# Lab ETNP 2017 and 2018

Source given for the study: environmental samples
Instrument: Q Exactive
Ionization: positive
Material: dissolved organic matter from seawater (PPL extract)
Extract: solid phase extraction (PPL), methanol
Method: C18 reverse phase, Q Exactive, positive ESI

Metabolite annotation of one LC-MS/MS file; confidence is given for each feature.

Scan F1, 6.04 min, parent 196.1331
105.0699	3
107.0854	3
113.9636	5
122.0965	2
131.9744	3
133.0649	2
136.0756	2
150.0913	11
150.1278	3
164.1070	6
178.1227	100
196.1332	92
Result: Ion formula C11H18NO2+; adduct and structure open.
Peak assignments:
- 150.0913: C9H12NO+ (C2H6O lost)
- 164.1070: C10H14NO+ (CH4O lost)
- 178.1227: C11H16NO+ (H2O lost)
- 196.1332: precursor

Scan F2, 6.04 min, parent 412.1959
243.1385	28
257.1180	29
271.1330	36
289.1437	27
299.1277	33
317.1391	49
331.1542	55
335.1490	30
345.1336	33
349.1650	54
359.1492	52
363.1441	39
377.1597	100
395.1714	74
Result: Likely formula C20H26O8 ([M+NH4]+, ion C20H30NO8+).
Peak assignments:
- 243.1385: C16H19O2+ (C4H11NO6 lost)
- 271.1330: C17H19O3+ (C3H11NO5 lost)
- 289.1437: C17H21O4+ (C3H9NO4 lost)
- 299.1277: C18H19O4+ (C2H11NO4 lost)
- 317.1391: C18H21O5+ (C2H9NO3 lost)
- 331.1542: C19H23O5+ (CH7NO3 lost)
- 335.1490: C18H23O6+ (C2H7NO2 lost)
- 345.1336: C19H21O6+ (CH9NO2 lost)
- 349.1650: C19H25O6+ (CH5NO2 lost)
- 359.1492: C20H23O6+ (2 H2O + NH3 lost)
- 363.1441: C19H23O7+ (CH7NO lost)
- 377.1597: C20H25O7+ (H2O + NH3 lost)
- 395.1714: C20H27O8+ (NH3 lost)

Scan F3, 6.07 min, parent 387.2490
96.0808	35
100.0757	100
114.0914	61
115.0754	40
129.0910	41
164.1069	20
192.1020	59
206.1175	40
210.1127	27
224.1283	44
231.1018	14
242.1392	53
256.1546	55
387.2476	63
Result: Likely formula C19H34N2O6 ([M+H]+, ion C19H35N2O6+).
Peak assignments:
- 96.0808: C6H10N+
- 100.0757: C5H10NO+
- 114.0914: C6H12NO+
- 115.0754: C6H11O2+
- 129.0910: C7H13O2+
- 164.1069: C10H14NO+
- 192.1020: C11H14NO2+ (C8H21NO4 lost)
- 206.1175: C12H16NO2+ (C7H19NO4 lost)
- 210.1127: C11H16NO3+ (C8H19NO3 lost)
- 224.1283: C12H18NO3+ (C7H17NO3 lost)
- 242.1392: C12H20NO4+ (C7H15NO2 lost)
- 256.1546: C13H22NO4+ (C6H13NO2 lost)
- 387.2476: precursor

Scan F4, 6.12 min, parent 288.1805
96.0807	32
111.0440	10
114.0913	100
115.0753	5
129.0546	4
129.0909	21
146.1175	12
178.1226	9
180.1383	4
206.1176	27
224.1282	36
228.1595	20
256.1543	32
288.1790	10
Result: Ion formula C14H26NO5+; adduct and structure open. Likely class: Fatty Acyls.
Peak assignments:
- 96.0807: C6H10N+ (C8H16O5 lost)
- 111.0440: C6H7O2+ (C8H19NO3 lost)
- 114.0913: C6H12NO+ (C8H14O4 lost)
- 115.0753: C6H11O2+ (C8H15NO3 lost)
- 129.0546: C6H9O3+ (C8H17NO2 lost)
- 129.0909: C7H13O2+ (C7H13NO3 lost)
- 146.1175: C7H16NO2+ (C7H10O3 lost)
- 178.1226: C11H16NO+ (C3H10O4 lost)
- 180.1383: C11H18NO+ (C3H8O4 lost)
- 206.1176: C12H16NO2+ (C2H10O3 lost)
- 224.1282: C12H18NO3+ (C2H8O2 lost)
- 228.1595: C12H22NO3+ (C2H4O2 lost)
- 256.1543: C13H22NO4+ (CH4O lost)
- 288.1790: precursor

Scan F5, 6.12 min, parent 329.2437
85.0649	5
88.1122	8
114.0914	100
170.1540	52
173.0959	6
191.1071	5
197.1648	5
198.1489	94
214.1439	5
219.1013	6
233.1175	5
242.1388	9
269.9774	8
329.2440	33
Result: Likely formula C17H32N2O4 ([M+H]+, ion C17H33N2O4+). Likely class: Fatty Acyls.
Peak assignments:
- 85.0649: C5H9O+
- 88.1122: C5H14N+
- 114.0914: C6H12NO+
- 170.1540: C10H20NO+ (C7H13NO3 lost)
- 173.0959: C12H13O+ (C5H20N2O3 lost)
- 197.1648: C11H21N2O+ (C6H12O3 lost)
- 198.1489: C11H20NO2+ (C6H13NO2 lost)
- 214.1439: C11H20NO3+ (C6H13NO lost)
- 242.1388: C12H20NO4+ (C5H13N lost)
- 329.2440: precursor
Possible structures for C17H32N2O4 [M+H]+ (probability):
- CCCCCNC(=O)CCCCC(=O)NCCCCCC(=O)O (in silico), p=0.21
- other, p=0.79

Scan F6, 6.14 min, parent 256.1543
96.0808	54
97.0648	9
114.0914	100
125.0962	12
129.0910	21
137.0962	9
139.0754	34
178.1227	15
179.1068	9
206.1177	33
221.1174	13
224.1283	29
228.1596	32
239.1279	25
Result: Ion formula C13H22NO4+; adduct and structure open. Co-elutes with F4, which gives this ion as a fragment: possibly formed in the source.
Peak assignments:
- 96.0808: C6H10N+ (C7H12O4 lost)
- 97.0648: C6H9O+ (C7H13NO3 lost)
- 114.0914: C6H12NO+ (C7H10O3 lost)
- 125.0962: C8H13O+ (C5H9NO3 lost)
- 129.0910: C7H13O2+ (C6H9NO2 lost)
- 137.0962: C9H13O+ (C4H9NO3 lost)
- 139.0754: C8H11O2+ (C5H11NO2 lost)
- 178.1227: C11H16NO+ (C2H6O3 lost)
- 179.1068: C11H15O2+ (C2H7NO2 lost)
- 206.1177: C12H16NO2+ (CH6O2 lost)
- 221.1174: C13H17O3+ (H2O + NH3 lost)
- 224.1283: C12H18NO3+ (CH4O lost)
- 228.1596: C12H22NO3+ (CO lost)
- 239.1279: C13H19O4+ (NH3 lost)

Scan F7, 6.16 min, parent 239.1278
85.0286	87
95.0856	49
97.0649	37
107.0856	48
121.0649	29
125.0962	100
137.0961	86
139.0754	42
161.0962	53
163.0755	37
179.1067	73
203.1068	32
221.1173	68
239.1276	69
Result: Ion formula C13H19O4+; adduct and structure open. May be an in-source fragment of F6.
Peak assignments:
- 85.0286: C4H5O2+ (C9H14O2 lost)
- 95.0856: C7H11+ (C6H8O4 lost)
- 97.0649: C6H9O+ (C7H10O3 lost)
- 107.0856: C8H11+ (C5H8O4 lost)
- 121.0649: C8H9O+ (C5H10O3 lost)
- 125.0962: C8H13O+ (C5H6O3 lost)
- 137.0961: C9H13O+ (C4H6O3 lost)
- 139.0754: C8H11O2+ (C5H8O2 lost)
- 161.0962: C11H13O+ (C2H6O3 lost)
- 163.0755: C10H11O2+ (C3H8O2 lost)
- 179.1067: C11H15O2+ (C2H4O2 lost)
- 203.1068: C13H15O2+ (2 H2O lost)
- 221.1173: C13H17O3+ (H2O lost)
- 239.1276: precursor

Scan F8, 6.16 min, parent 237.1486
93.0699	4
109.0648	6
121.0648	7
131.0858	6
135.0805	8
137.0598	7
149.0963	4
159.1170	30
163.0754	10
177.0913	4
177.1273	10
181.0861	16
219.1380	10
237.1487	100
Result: Likely formula C14H20O3 ([M+H]+, ion C14H21O3+).
Peak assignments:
- 93.0699: C7H9+ (C7H12O3 lost)
- 109.0648: C7H9O+ (C7H12O2 lost)
- 121.0648: C8H9O+ (C6H12O2 lost)
- 131.0858: C10H11+ (C4H10O3 lost)
- 135.0805: C9H11O+ (C5H10O2 lost)
- 137.0598: C8H9O2+ (C6H12O lost)
- 149.0963: C10H13O+ (C4H8O2 lost)
- 159.1170: C12H15+ (C2H6O3 lost)
- 163.0754: C10H11O2+ (C4H10O lost)
- 177.0913: C11H13O2+ (C3H8O lost)
- 177.1273: C12H17O+ (C2H4O2 lost)
- 181.0861: C10H13O3+ (C4H8 lost)
- 219.1380: C14H19O2+ (H2O lost)
- 237.1487: precursor

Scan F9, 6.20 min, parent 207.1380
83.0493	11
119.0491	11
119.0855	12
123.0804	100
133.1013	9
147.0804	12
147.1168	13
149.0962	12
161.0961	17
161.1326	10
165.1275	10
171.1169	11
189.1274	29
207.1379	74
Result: Ion formula C13H19O2+; adduct and structure open.
Peak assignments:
- 83.0493: C5H7O+ (C8H12O lost)
- 119.0491: C8H7O+ (C5H12O lost)
- 119.0855: C9H11+ (C4H8O2 lost)
- 123.0804: C8H11O+ (C5H8O lost)
- 133.1013: C10H13+ (C3H6O2 lost)
- 147.0804: C10H11O+ (C3H8O lost)
- 147.1168: C11H15+ (C2H4O2 lost)
- 149.0962: C10H13O+ (C3H6O lost)
- 161.0961: C11H13O+ (C2H6O lost)
- 161.1326: C12H17+ (CH2O2 lost)
- 165.1275: C11H17O+ (C2H2O lost)
- 171.1169: C13H15+ (2 H2O lost)
- 189.1274: C13H17O+ (H2O lost)
- 207.1379: precursor
Possible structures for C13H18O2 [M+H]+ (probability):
- 4-Oxo-b-ionone, CC(=O)C=CC1=C(C)C(=O)CCC1(C)C, p=0.08
- 3,5,5-trimethyl-4-[(E)-3-oxobut-1-enyl]cyclohex-2-en-1-one, CC(=O)C=CC1C(C)=CC(=O)CC1(C)C, p=0.05
- CC1=CCC2(O1)C(C)=CC(=O)CC2(C)C, p=0.05
- other, p=0.82

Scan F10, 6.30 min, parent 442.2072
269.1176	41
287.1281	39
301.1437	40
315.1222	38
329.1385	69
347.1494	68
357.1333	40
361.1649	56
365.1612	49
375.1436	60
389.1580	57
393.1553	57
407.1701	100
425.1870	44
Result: Likely formula C21H28O9 ([M+NH4]+, ion C21H32NO9+).
Peak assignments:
- 301.1437: C18H21O4+ (C3H11NO5 lost)
- 315.1222: C18H19O5+ (C3H13NO4 lost)
- 329.1385: C19H21O5+ (C2H11NO4 lost)
- 347.1494: C19H23O6+ (C2H9NO3 lost)
- 357.1333: C20H21O6+ (CH11NO3 lost)
- 361.1649: C20H25O6+ (CH7NO3 lost)
- 375.1436: C20H23O7+ (CH9NO2 lost)
- 393.1553: C20H25O8+ (CH7NO lost)
- 407.1701: C21H27O8+ (H2O + NH3 lost)

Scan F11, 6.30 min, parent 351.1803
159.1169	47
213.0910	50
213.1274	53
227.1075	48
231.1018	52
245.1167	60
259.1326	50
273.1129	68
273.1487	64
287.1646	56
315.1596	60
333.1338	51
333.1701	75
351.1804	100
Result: Likely formula C19H26O6 ([M+H]+, ion C19H27O6+).
Peak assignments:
- 159.1169: C12H15+ (C7H12O6 lost)
- 213.1274: C15H17O+ (C4H10O5 lost)
- 231.1018: C14H15O3+ (C5H12O3 lost)
- 245.1167: C15H17O3+ (C4H10O3 lost)
- 259.1326: C16H19O3+ (C3H8O3 lost)
- 273.1129: C16H17O4+ (C3H10O2 lost)
- 273.1487: C17H21O3+ (C2H6O3 lost)
- 287.1646: C18H23O3+ (CH2O2 + H2O lost)
- 315.1596: C19H23O4+ (2 H2O lost)
- 333.1701: C19H25O5+ (H2O lost)
- 351.1804: precursor

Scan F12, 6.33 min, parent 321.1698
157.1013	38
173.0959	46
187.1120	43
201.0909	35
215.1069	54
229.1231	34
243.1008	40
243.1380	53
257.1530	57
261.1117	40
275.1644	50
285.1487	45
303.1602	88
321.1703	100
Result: Ion formula C18H25O5+; adduct and structure open.
Peak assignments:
- 157.1013: C12H13+ (C6H12O5 lost)
- 173.0959: C12H13O+ (C6H12O4 lost)
- 187.1120: C13H15O+ (C5H10O4 lost)
- 201.0909: C13H13O2+ (C5H12O3 lost)
- 215.1069: C14H15O2+ (C4H10O3 lost)
- 229.1231: C15H17O2+ (C3H8O3 lost)
- 243.1008: C15H15O3+ (C3H10O2 lost)
- 243.1380: C16H19O2+ (C2H6O3 lost)
- 257.1530: C17H21O2+ (CH2O2 + H2O lost)
- 261.1117: C15H17O4+ (C3H8O lost)
- 275.1644: C17H23O3+ (CH2O2 lost)
- 285.1487: C18H21O3+ (2 H2O lost)
- 303.1602: C18H23O4+ (H2O lost)
- 321.1703: precursor

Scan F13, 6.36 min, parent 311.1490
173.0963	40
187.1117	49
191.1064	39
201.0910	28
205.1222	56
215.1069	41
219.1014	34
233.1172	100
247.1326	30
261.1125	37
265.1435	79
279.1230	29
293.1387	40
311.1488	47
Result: Likely formula C16H22O6 ([M+H]+, ion C16H23O6+).
Peak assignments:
- 173.0963: C12H13O+ (C4H10O5 lost)
- 187.1117: C13H15O+ (C3H8O5 lost)
- 191.1064: C12H15O2+ (C4H8O4 lost)
- 201.0910: C13H13O2+ (C3H10O4 lost)
- 205.1222: C13H17O2+ (C3H6O4 lost)
- 215.1069: C14H15O2+ (C2H8O4 lost)
- 219.1014: C13H15O3+ (C3H8O3 lost)
- 233.1172: C14H17O3+ (C2H6O3 lost)
- 247.1326: C15H19O3+ (CH2O2 + H2O lost)
- 261.1125: C15H17O4+ (CH6O2 lost)
- 265.1435: C15H21O4+ (CH2O2 lost)
- 279.1230: C15H19O5+ (CH4O lost)
- 293.1387: C16H21O5+ (H2O lost)
- 311.1488: precursor

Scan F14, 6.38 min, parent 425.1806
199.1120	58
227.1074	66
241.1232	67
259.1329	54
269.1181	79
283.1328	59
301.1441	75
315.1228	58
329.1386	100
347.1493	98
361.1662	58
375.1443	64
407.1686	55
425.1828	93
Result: Likely formula C21H28O9 ([M+H]+, ion C21H29O9+).
Peak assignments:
- 199.1120: C14H15O+
- 227.1074: C15H15O2+ (C6H14O7 lost)
- 241.1232: C16H17O2+ (C5H12O7 lost)
- 259.1329: C16H19O3+ (C5H10O6 lost)
- 283.1328: C18H19O3+ (C3H10O6 lost)
- 301.1441: C18H21O4+ (C3H8O5 lost)
- 315.1228: C18H19O5+ (C3H10O4 lost)
- 329.1386: C19H21O5+ (C2H8O4 lost)
- 347.1493: C19H23O6+ (C2H6O3 lost)
- 375.1443: C20H23O7+ (CH6O2 lost)
- 425.1828: precursor

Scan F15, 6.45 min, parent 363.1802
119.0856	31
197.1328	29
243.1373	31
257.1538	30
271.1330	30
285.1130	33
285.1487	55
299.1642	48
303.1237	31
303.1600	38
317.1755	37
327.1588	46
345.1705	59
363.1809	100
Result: Ion formula C20H27O6+; adduct and structure open.
Peak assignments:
- 119.0856: C9H11+
- 197.1328: C15H17+ (C5H10O6 lost)
- 243.1373: C16H19O2+ (C4H8O4 lost)
- 257.1538: C17H21O2+ (C3H6O4 lost)
- 271.1330: C17H19O3+ (C3H8O3 lost)
- 285.1130: C17H17O4+ (C3H10O2 lost)
- 285.1487: C18H21O3+ (C2H6O3 lost)
- 299.1642: C19H23O3+ (CH2O2 + H2O lost)
- 303.1237: C17H19O5+ (C3H8O lost)
- 303.1600: C18H23O4+ (C2H4O2 lost)
- 317.1755: C19H25O4+ (CH2O2 lost)
- 327.1588: C20H23O4+ (2 H2O lost)
- 345.1705: C20H25O5+ (H2O lost)
- 363.1809: precursor

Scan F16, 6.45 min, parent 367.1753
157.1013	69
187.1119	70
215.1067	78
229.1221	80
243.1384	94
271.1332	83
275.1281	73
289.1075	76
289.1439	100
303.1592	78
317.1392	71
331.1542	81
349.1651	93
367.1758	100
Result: Ion formula C19H27O7+; adduct and structure open.
Peak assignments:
- 157.1013: C12H13+
- 187.1119: C13H15O+ (C6H12O6 lost)
- 215.1067: C14H15O2+ (C5H12O5 lost)
- 229.1221: C15H17O2+ (C4H10O5 lost)
- 243.1384: C16H19O2+ (C3H8O5 lost)
- 271.1332: C17H19O3+ (C2H8O4 lost)
- 275.1281: C16H19O4+ (C3H8O3 lost)
- 289.1075: C16H17O5+ (C3H10O2 lost)
- 289.1439: C17H21O4+ (C2H6O3 lost)
- 303.1592: C18H23O4+ (CH2O2 + H2O lost)
- 317.1392: C18H21O5+ (CH6O2 lost)
- 331.1542: C19H23O5+ (2 H2O lost)
- 349.1651: C19H25O6+ (H2O lost)
- 367.1758: precursor

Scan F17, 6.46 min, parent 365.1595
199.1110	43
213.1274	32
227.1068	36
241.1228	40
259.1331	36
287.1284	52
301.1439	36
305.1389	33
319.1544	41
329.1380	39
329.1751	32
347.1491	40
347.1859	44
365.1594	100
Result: Ion formula C19H25O7+; adduct and structure open. Possibly formed in the source.
Peak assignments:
- 199.1110: C14H15O+ (C5H10O6 lost)
- 213.1274: C15H17O+ (C4H8O6 lost)
- 227.1068: C15H15O2+ (C4H10O5 lost)
- 241.1228: C16H17O2+ (C3H8O5 lost)
- 259.1331: C16H19O3+ (C3H6O4 lost)
- 287.1284: C17H19O4+ (C2H6O3 lost)
- 301.1439: C18H21O4+ (CH2O2 + H2O lost)
- 305.1389: C17H21O5+ (C2H4O2 lost)
- 319.1544: C18H23O5+ (CH2O2 lost)
- 329.1380: C19H21O5+ (2 H2O lost)
- 347.1491: C19H23O6+ (H2O lost)
- 365.1594: precursor

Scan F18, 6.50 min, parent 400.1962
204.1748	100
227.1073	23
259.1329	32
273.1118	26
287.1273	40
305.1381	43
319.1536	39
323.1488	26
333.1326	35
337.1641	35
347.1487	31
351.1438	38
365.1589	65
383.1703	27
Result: Ion formula C19H30NO8+; adduct and structure open.
Peak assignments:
- 204.1748: C14H22N+ (C5H8O8 lost)
- 259.1329: C16H19O3+ (C3H11NO5 lost)
- 273.1118: C16H17O4+ (C3H13NO4 lost)
- 287.1273: C17H19O4+ (C2H11NO4 lost)
- 305.1381: C17H21O5+ (C2H9NO3 lost)
- 319.1536: C18H23O5+ (CH7NO3 lost)
- 323.1488: C17H23O6+ (C2H7NO2 lost)
- 333.1326: C18H21O6+ (CH9NO2 lost)
- 337.1641: C18H25O6+ (CH5NO2 lost)
- 347.1487: C19H23O6+ (2 H2O + NH3 lost)
- 351.1438: C18H23O7+ (CH7NO lost)
- 365.1589: C19H25O7+ (H2O + NH3 lost)
- 383.1703: C19H27O8+ (NH3 lost)

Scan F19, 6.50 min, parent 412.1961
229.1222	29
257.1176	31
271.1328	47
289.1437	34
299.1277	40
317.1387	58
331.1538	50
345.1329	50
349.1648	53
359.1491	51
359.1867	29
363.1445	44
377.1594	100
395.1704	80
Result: Likely formula C20H26O8 ([M+NH4]+, ion C20H30NO8+).
Peak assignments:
- 229.1222: C15H17O2+ (C5H13NO6 lost)
- 271.1328: C17H19O3+ (C3H11NO5 lost)
- 289.1437: C17H21O4+ (C3H9NO4 lost)
- 299.1277: C18H19O4+ (C2H11NO4 lost)
- 317.1387: C18H21O5+ (C2H9NO3 lost)
- 331.1538: C19H23O5+ (CH7NO3 lost)
- 345.1329: C19H21O6+ (CH9NO2 lost)
- 349.1648: C19H25O6+ (CH5NO2 lost)
- 359.1491: C20H23O6+ (2 H2O + NH3 lost)
- 363.1445: C19H23O7+ (CH7NO lost)
- 377.1594: C20H25O7+ (H2O + NH3 lost)
- 395.1704: C20H27O8+ (NH3 lost)

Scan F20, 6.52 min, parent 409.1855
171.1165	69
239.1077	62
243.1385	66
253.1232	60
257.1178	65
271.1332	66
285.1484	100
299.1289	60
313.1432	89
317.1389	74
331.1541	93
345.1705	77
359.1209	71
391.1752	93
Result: Likely formula C21H28O8 ([M+H]+, ion C21H29O8+).
Peak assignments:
- 171.1165: C13H15+
- 243.1385: C16H19O2+ (C5H10O6 lost)
- 257.1178: C16H17O3+ (C5H12O5 lost)
- 271.1332: C17H19O3+ (C4H10O5 lost)
- 285.1484: C18H21O3+ (C3H8O5 lost)
- 313.1432: C19H21O4+ (C2H8O4 lost)
- 317.1389: C18H21O5+ (C3H8O3 lost)
- 331.1541: C19H23O5+ (C2H6O3 lost)
- 345.1705: C20H25O5+ (CH2O2 + H2O lost)
- 391.1752: C21H27O7+ (H2O lost)
